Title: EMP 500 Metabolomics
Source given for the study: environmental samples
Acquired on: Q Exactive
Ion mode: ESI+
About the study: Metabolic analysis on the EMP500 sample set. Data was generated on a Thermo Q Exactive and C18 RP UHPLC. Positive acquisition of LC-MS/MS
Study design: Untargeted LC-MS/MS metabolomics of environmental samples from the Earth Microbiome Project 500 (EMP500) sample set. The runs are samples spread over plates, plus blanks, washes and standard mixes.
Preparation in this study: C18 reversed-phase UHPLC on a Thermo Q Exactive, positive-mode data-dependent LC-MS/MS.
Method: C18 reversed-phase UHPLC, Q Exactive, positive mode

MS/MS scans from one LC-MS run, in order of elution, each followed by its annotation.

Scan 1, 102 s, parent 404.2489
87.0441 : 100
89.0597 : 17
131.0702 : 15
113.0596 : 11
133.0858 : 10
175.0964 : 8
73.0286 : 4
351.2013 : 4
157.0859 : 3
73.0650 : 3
The ion is C16H38NO10+. This ion alone may not settle the call. Confidence 0.95.
Peak formulas, by exact mass: 175.0964: C8H15O4+; 131.0702: C6H11O3+; 113.0596: C6H9O2+; 89.0597: C4H9O2+; 87.0441: C4H7O2+; 73.0286: C3H5O2+

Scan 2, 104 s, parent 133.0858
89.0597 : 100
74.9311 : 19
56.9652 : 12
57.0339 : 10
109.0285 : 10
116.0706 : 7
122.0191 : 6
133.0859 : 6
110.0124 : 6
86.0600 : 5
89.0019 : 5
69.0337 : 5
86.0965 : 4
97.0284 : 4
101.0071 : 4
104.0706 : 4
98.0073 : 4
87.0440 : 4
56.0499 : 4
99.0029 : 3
The ion is C6H13O3+. May be an in-source fragment. Confidence 0.95.
Peak formulas, by exact mass: 89.0597: C4H9O2+; 69.0337: C4H5O+; 57.0339: C3H5O+

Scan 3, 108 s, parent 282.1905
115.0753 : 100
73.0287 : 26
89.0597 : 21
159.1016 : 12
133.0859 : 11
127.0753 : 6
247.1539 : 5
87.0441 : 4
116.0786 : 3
Ion C12H28NO6+, likely [M+NH4]+ of C12H24O6; structure open. Confidence 0.98.
Possible structures for C12H24O6 [M+NH4]+ (probability): 2-[2-[2-(2-hydroxyethoxy)ethoxy]ethoxy]ethyl butanoate, CCCC(=O)OCCOCCOCCOCCO, p=26%; CC(=O)CCOCCOCCOCCOCCO, p=13%; CC(C)C(=O)OCCOCCOCCOCCO, p=13%; none of these, p=48%
Peak formulas, by exact mass: 247.1539: C12H23O5+; 127.0753: C7H11O2+; 115.0753: C6H11O2+; 89.0597: C4H9O2+; 87.0441: C4H7O2+; 73.0287: C3H5O2+

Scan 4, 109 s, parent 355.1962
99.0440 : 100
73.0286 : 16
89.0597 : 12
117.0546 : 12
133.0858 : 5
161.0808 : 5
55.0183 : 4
Ion C15H31O9+, likely [M+H]+ of C15H30O9; structure open. Class: Carboxylic acids and derivatives. Confidence 0.98.
Possible structures for C15H30O9 [M+H]+ (probability): O=C(O)CCOCCOCCOCCOCCOCCOCCO, p=45%; O=C(CCOCCOCCOCCO)OCCOCCOCCO (in silico), p=4%; none of these, p=51%
Peak formulas, by exact mass: 161.0808: C7H13O4+; 117.0546: C5H9O3+; 99.0440: C5H7O2+; 89.0597: C4H9O2+; 73.0286: C3H5O2+

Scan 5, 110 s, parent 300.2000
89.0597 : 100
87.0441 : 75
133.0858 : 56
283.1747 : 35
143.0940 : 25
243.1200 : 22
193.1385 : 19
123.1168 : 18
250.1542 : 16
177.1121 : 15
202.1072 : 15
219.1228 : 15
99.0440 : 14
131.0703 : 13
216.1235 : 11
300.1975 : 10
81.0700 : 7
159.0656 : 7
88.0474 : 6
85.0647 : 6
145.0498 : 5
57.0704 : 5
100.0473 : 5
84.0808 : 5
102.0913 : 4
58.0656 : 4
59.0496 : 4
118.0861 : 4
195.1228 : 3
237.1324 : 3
The ion is C12H30NO7+. Class: Organooxygen compounds. Confidence 1.00.
Peak formulas, by exact mass: 283.1747: C12H27O7+; 219.1228: C10H19O5+; 216.1235: C10H18NO4+; 202.1072: C9H16NO4+; 159.0656: C7H11O4+; 145.0498: C6H9O4+; 131.0703: C6H11O3+; 123.1168: C9H15+; 99.0440: C5H7O2+; 89.0597: C4H9O2+; 87.0441: C4H7O2+; 85.0647: C5H9O+; 81.0700: C6H9+; 57.0704: C4H9+

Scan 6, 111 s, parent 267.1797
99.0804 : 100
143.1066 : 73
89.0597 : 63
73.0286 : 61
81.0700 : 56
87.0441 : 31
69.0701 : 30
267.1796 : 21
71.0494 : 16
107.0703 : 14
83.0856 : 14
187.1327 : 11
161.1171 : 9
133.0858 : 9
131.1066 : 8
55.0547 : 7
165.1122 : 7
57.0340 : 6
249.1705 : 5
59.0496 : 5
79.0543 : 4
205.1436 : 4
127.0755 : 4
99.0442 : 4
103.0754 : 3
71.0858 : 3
The ion is C12H27O6+. Class: Organooxygen compounds. Confidence 1.00.
Peak formulas, by exact mass: 267.1796: C12H27O6+ precursor; 249.1705: C12H25O5+; 187.1327: C10H19O3+; 165.1122: C7H17O4+; 161.1171: C8H17O3+; 143.1066: C8H15O2+; 131.1066: C7H15O2+; 107.0703: C4H11O3+; 99.0804: C6H11O+; 89.0597: C4H9O2+; 87.0441: C4H7O2+; 83.0856: C6H11+; 81.0700: C6H9+; 79.0543: C6H7+; 73.0286: C3H5O2+; 71.0494: C4H7O+; 69.0701: C5H9+; 59.0496: C3H7O+; 57.0340: C3H5O+; 55.0547: C4H7+

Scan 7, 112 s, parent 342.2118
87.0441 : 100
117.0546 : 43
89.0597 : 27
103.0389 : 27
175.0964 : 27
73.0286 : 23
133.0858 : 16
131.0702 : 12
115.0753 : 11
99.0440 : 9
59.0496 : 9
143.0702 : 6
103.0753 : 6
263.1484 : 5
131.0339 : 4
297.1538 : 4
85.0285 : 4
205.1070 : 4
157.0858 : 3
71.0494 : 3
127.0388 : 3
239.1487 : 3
Ion C14H32NO8+, likely [M+NH4]+ of C14H28O8; structure open. Confidence 0.94.
Possible structures for C14H28O8 [M+NH4]+ (probability): formylmethyl hexaethylene glycol, O=CCOCCOCCOCCOCCOCCOCCO, p=19%; O=C(O)CCCOCCOCCOCCOCCOCCO (in silico), p=4%; 1,4,7,10,13,16-hexaoxacycloicosane-18,19-diol, OC1COCCOCCOCCOCCOCCOCC1O, p=4%; none of these, p=73%
Peak formulas, by exact mass: 297.1538: C12H25O8+; 263.1484: C12H23O6+; 175.0964: C8H15O4+; 143.0702: C7H11O3+; 131.0702: C6H11O3+; 131.0339: C5H7O4+; 117.0546: C5H9O3+; 115.0753: C6H11O2+; 103.0753: C5H11O2+; 103.0389: C4H7O3+; 99.0440: C5H7O2+; 89.0597: C4H9O2+; 87.0441: C4H7O2+; 85.0285: C4H5O2+; 73.0286: C3H5O2+; 59.0496: C3H7O+

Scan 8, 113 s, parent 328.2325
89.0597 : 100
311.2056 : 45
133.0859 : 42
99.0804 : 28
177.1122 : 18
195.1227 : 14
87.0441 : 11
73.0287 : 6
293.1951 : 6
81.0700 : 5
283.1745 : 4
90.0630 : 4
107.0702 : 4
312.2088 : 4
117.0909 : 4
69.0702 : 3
Ion C14H34NO7+, likely [M+NH4]+ of C14H30O7; structure open. Confidence 1.00.
Possible structures for C14H30O7 [M+NH4]+ (probability): CCC(CO)(CO)COCCOCCOCCOCCO, p=30%; CC(O)COC(C)COCCOCCOCCOCCO (in silico), p=3%; CCCOCC(O)COCCOCCOCCOCCO (in silico), p=3%; none of these, p=64%
Peak formulas, by exact mass: 311.2056: C14H31O7+; 293.1951: C14H29O6+; 195.1227: C8H19O5+; 177.1122: C8H17O4+; 99.0804: C6H11O+; 89.0597: C4H9O2+; 87.0441: C4H7O2+; 81.0700: C6H9+; 73.0287: C3H5O2+

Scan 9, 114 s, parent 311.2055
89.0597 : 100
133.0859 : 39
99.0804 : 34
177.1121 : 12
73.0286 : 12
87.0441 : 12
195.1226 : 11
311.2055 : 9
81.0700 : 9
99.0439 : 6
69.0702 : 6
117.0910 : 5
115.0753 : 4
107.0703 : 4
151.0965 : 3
Ion C14H31O7+, likely [M+H]+ of C14H30O7; structure open. Class: Organooxygen compounds. Confidence 0.98.
Possible structures for C14H30O7 [M+H]+ (probability): CCC(CO)(CO)COCCOCCOCCOCCO, p=49%; none of these, p=51%
Peak formulas, by exact mass: 311.2055: C14H31O7+ precursor; 195.1226: C8H19O5+; 177.1121: C8H17O4+; 117.0910: C6H13O2+; 99.0804: C6H11O+; 99.0439: C5H7O2+; 89.0597: C4H9O2+; 87.0441: C4H7O2+; 81.0700: C6H9+; 73.0286: C3H5O2+; 69.0702: C5H9+

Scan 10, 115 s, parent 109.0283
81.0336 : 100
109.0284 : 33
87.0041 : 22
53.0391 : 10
The ion is C6H5O2+. Confidence 1.00.
Possible structures (probability): 1,4-benzoquinone, O=C1C=CC(=O)C=C1 as [M+H]+, p=27%; 5-Hydroxymethyl-2-furancarboxaldehyde, O=Cc1ccc(CO)o1 as [M+H-H2O]+, p=10%; 1,2-Benzoquinone, O=C1C=CC=CC1=O as [M+H]+, p=6%; none of these, p=57%
Peak formulas, by exact mass: 109.0284: C6H5O2+ precursor; 81.0336: C5H5O+; 53.0391: C4H5+

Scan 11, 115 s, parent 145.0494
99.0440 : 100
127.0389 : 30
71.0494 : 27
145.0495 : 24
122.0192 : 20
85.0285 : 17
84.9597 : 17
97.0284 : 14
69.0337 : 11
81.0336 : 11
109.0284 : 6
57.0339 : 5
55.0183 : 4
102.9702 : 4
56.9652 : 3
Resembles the [M+H-H2O]+ spectrum of Monomethyl glutaric acid (COC(=O)CCCC(=O)O, m/z 129.0546); the precursor differs by +O. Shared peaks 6, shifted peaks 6. That gives C6H9O4+. The link is tentative.
Peak formulas, by exact mass: 145.0495: C6H9O4+ precursor; 127.0389: C6H7O3+; 99.0440: C5H7O2+; 97.0284: C5H5O2+; 85.0285: C4H5O2+; 81.0336: C5H5O+; 71.0494: C4H7O+; 69.0337: C4H5O+; 57.0339: C3H5O+; 55.0183: C3H3O+

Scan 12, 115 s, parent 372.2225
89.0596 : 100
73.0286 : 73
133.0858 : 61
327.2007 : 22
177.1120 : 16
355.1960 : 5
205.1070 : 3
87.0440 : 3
Ion C15H34NO9+, likely [M+NH4]+ of C15H30O9; structure open. Class: Carboxylic acids and derivatives. Confidence 0.99.
Possible structures for C15H30O9 [M+NH4]+ (probability): O=COCCOCCOCCOCCOCCOCCOCCO (in silico), p=22%; O=C(O)CCOCCOCCOCCOCCOCCOCCO, p=5%; none of these, p=73%
Peak formulas, by exact mass: 355.1960: C15H31O9+; 327.2007: C14H31O8+; 177.1120: C8H17O4+; 89.0596: C4H9O2+; 73.0286: C3H5O2+

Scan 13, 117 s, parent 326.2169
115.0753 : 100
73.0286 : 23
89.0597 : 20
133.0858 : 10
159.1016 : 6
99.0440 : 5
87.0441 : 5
Ion C14H32NO7+, likely [M+NH4]+ of C14H28O7; structure open. Confidence 0.97.
Possible structures for C14H28O7 [M+NH4]+ (probability): CC(=O)CCOCCOCCOCCOCCOCCO, p=41%; C=COCCOCCOCCOCCOCCOCCO, p=26%; CCCC(=O)OCCOCCOCCOCCOCCO, p=3%; none of these, p=30%
Peak formulas, by exact mass: 159.1016: C8H15O3+; 115.0753: C6H11O2+; 99.0440: C5H7O2+; 89.0597: C4H9O2+; 87.0441: C4H7O2+; 73.0286: C3H5O2+

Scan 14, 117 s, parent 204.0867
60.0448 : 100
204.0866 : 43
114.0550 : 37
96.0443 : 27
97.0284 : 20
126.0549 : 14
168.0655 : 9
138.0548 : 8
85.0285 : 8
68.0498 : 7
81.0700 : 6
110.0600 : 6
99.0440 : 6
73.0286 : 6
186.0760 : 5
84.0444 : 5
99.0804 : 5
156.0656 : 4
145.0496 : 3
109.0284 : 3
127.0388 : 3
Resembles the [M+H-H2O]+ spectrum of Glucosamine (NC1C(O)OC(CO)C(O)C1O, m/z 162.0761); the precursor differs by +C2H2O. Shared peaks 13, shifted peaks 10. Ion formula C8H14NO5+. Treat the relationship as a lead only.
Peak formulas, by exact mass: 204.0866: C8H14NO5+ precursor; 186.0760: C8H12NO4+; 168.0655: C8H10NO3+; 156.0656: C7H10NO3+; 145.0496: C6H9O4+; 138.0548: C7H8NO2+; 127.0388: C6H7O3+; 126.0549: C6H8NO2+; 114.0550: C5H8NO2+; 110.0600: C6H8NO+; 109.0284: C6H5O2+; 99.0440: C5H7O2+; 97.0284: C5H5O2+; 96.0443: C5H6NO+; 85.0285: C4H5O2+; 84.0444: C4H6NO+; 73.0286: C3H5O2+; 68.0498: C4H6N+; 60.0448: C2H6NO+

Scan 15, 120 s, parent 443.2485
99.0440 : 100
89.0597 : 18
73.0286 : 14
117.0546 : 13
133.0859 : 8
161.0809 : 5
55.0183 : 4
Ion C19H39O11+, likely [M+H]+ of C19H38O11; structure open. Confidence 0.96.
Possible structures for C19H38O11 [M+H]+ (probability): O=C(O)CCOCCOCCOCCOCCOCCOCCOCCOCCO, p=30%; O=C(CCOCCOCCOCCOCCOCCO)OCCOCCOCCO (in silico), p=3%; none of these, p=67%
Peak formulas, by exact mass: 161.0809: C7H13O4+; 117.0546: C5H9O3+; 99.0440: C5H7O2+; 89.0597: C4H9O2+; 73.0286: C3H5O2+

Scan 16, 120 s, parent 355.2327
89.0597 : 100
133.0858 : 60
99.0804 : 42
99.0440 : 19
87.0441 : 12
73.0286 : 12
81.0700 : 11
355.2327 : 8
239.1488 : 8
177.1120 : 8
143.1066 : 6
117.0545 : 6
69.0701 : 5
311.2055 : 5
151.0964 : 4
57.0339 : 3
Ion C16H35O8+, likely [M+H]+ of C16H34O8; structure open. Confidence 0.95.
Peak formulas, by exact mass: 355.2327: C16H35O8+ precursor; 311.2055: C14H31O7+; 239.1488: C10H23O6+; 177.1120: C8H17O4+; 143.1066: C8H15O2+; 117.0545: C5H9O3+; 99.0804: C6H11O+; 99.0440: C5H7O2+; 89.0597: C4H9O2+; 87.0441: C4H7O2+; 81.0700: C6H9+; 73.0286: C3H5O2+; 69.0701: C5H9+

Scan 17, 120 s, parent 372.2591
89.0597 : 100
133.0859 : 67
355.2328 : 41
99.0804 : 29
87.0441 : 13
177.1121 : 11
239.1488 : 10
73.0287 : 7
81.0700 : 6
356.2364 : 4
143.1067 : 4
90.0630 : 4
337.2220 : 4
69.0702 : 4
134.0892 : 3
Ion C16H38NO8+, likely [M+NH4]+ of C16H34O8; structure open. Confidence 0.99.
Peak formulas, by exact mass: 355.2328: C16H35O8+; 239.1488: C10H23O6+; 177.1121: C8H17O4+; 99.0804: C6H11O+; 89.0597: C4H9O2+; 87.0441: C4H7O2+; 81.0700: C6H9+; 73.0287: C3H5O2+

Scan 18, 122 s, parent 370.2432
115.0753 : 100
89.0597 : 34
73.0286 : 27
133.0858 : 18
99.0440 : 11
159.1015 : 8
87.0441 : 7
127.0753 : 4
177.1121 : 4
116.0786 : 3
Ion C16H36NO8+, likely [M+NH4]+ of C16H32O8; structure open. Confidence 0.97.
Peak formulas, by exact mass: 177.1121: C8H17O4+; 159.1015: C8H15O3+; 127.0753: C7H11O2+; 115.0753: C6H11O2+; 99.0440: C5H7O2+; 89.0597: C4H9O2+; 87.0441: C4H7O2+; 73.0286: C3H5O2+
